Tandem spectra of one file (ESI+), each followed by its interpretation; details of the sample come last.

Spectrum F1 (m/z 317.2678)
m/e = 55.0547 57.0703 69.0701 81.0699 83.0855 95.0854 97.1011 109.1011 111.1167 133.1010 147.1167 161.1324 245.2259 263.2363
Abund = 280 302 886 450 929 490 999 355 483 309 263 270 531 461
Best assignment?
Likely formula C18H36O4 ([M+H]+, ion C18H37O4+). Likely class: Fatty Acyls. RT 319 s.
Peak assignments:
  55.0547: C4H7+
  57.0703: C4H9+
  69.0701: C5H9+
  81.0699: C6H9+
  83.0855: C6H11+
  95.0854: C7H11+
  97.1011: C7H13+
  109.1011: C8H13+
  111.1167: C8H15+
  147.1167: C11H15+
  161.1324: C12H17+
  245.2259: C18H29+ loss of H8O4
  263.2363: C18H31O+ loss of 3 H2O

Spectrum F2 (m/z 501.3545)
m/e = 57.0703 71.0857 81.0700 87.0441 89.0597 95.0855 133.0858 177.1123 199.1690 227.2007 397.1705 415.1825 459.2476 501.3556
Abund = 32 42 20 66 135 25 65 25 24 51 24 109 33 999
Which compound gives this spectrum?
Likely formula C29H50O5 ([M+Na]+, ion C29H50NaO5+). This ion alone may not settle the call. RT 377 s.
Peak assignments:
  57.0703: C4H9+
  71.0857: C5H11+
  81.0700: C6H9+
  87.0441: C4H7O2+
  95.0855: C7H11+
  199.1690: C12H23O2+
  227.2007: C14H27O2+
  501.3556: C29H50NaO5+ precursor

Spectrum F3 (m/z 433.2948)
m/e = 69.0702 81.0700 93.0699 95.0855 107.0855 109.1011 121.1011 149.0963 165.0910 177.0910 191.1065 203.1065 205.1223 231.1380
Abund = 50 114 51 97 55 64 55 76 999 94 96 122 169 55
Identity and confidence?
The ion is C26H41O5+. RT 338 s.
Peak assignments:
  69.0702: C5H9+
  81.0700: C6H9+
  93.0699: C7H9+
  95.0855: C7H11+
  107.0855: C8H11+
  109.1011: C8H13+
  121.1011: C9H13+
  149.0963: C10H13O+
  165.0910: C10H13O2+
  177.0910: C11H13O2+
  191.1065: C12H15O2+
  203.1065: C13H15O2+
  205.1223: C13H17O2+
  231.1380: C15H19O2+

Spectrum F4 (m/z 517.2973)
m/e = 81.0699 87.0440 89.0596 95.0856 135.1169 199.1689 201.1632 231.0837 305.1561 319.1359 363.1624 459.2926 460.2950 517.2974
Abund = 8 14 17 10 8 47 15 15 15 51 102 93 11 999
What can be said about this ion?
Likely formula C24H46O10 ([M+Na]+, ion C24H46NaO10+). RT 355 s.
Structure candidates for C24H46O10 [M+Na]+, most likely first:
  CCCCCCCCCC(=O)OCCOCCOCCOCCOCCOCCOCC(=O)O, p=45%
  other, p=55%
Peak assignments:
  81.0699: C6H9+
  87.0440: C4H7O2+
  89.0596: C4H9O2+
  95.0856: C7H11+
  135.1169: C10H15+
  199.1689: C12H23O2+
  201.1632: C15H21+
  231.0837: C8H16NaO6+
  305.1561: C12H26NaO7+
  319.1359: C12H24NaO8+
  363.1624: C14H28NaO9+
  517.2974: C24H46NaO10+ precursor

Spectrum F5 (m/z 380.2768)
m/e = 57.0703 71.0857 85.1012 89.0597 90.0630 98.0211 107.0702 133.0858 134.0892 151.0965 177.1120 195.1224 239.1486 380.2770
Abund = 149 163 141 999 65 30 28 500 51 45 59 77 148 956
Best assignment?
Ion formula probably C20H39NNaO4+. RT 367 s.
Structure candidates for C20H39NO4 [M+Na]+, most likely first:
  3-hydroxytetradecanoyl leucine, CCCCCCCCCCCC(O)CC(=O)NC(CC(C)C)C(=O)O, p=10%
  other, p=90%
Peak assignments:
  57.0703: C4H9+
  71.0857: C5H11+
  85.1012: C6H13+
  151.0965: C6H15O4+
  380.2770: C20H39NNaO4+ precursor

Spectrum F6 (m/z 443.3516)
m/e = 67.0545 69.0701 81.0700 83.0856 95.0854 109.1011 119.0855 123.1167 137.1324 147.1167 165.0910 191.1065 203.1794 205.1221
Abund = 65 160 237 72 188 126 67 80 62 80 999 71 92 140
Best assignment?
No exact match. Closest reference: ergocalciferol, C=C1CCC(O)CC1=CC=C1CCCC2(C)C1CCC2C(C)C=CC(C)C(C)C ([M+H]+ 397.3465), shifted by +46.0055 (+CH2O2). Ion C29H47O3+, neutral C29H46O3. The scaffold is a hypothesis. RT 379 s.
Peak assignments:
  67.0545: C5H7+
  69.0701: C5H9+
  81.0700: C6H9+
  83.0856: C6H11+
  95.0854: C7H11+
  109.1011: C8H13+
  119.0855: C9H11+
  123.1167: C9H15+
  147.1167: C11H15+
  165.0910: C10H13O2+
  191.1065: C12H15O2+
  205.1221: C13H17O2+

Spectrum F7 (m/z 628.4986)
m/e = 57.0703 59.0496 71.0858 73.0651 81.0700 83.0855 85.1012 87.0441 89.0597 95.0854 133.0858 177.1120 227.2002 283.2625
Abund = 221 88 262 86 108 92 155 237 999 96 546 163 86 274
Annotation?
Likely formula C32H66O10 ([M+NH4]+, ion C32H70NO10+). RT 457 s.
Structure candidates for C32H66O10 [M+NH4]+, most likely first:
  CCCCCCCCCCCCCCOCCOCCOCCOCCOCCOCCOCCOCCOCCO, p=50%
  other, p=50%
Peak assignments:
  57.0703: C4H9+
  59.0496: C3H7O+
  71.0858: C5H11+
  73.0651: C4H9O+
  81.0700: C6H9+
  83.0855: C6H11+
  85.1012: C6H13+
  87.0441: C4H7O2+
  89.0597: C4H9O2+
  95.0854: C7H11+
  177.1120: C8H17O4+
  227.2002: C14H27O2+
  283.2625: C18H35O2+

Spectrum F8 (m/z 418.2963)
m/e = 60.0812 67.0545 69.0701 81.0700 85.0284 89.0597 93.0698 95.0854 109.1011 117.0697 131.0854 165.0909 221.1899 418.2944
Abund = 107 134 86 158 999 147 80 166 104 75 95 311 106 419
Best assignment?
[M+H]+ of CAR 18:5, C25H39NO4 (rule-based lipid annotation). Double-bond position and branching are not determined. RT 365 s.
Peak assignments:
  60.0812: C3H10N+
  67.0545: C5H7+
  69.0701: C5H9+
  81.0700: C6H9+
  85.0284: C4H5O2+
  93.0698: C7H9+
  95.0854: C7H11+
  109.1011: C8H13+
  117.0697: C9H9+
  131.0854: C10H11+
  165.0909: C10H13O2+
  221.1899: C15H25O+
  418.2944: C25H40NO4+ precursor

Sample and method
Organism: Homo sapiens
Acquired on: Q Exactive
Study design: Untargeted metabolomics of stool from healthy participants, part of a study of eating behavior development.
Material: stool
Extract: ethanol-water (9:1)
Method: C18 RP-UHPLC, Q Exactive, positive mode
Clinical group: healthy
Dataset: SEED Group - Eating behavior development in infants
Tags: Metabolomics
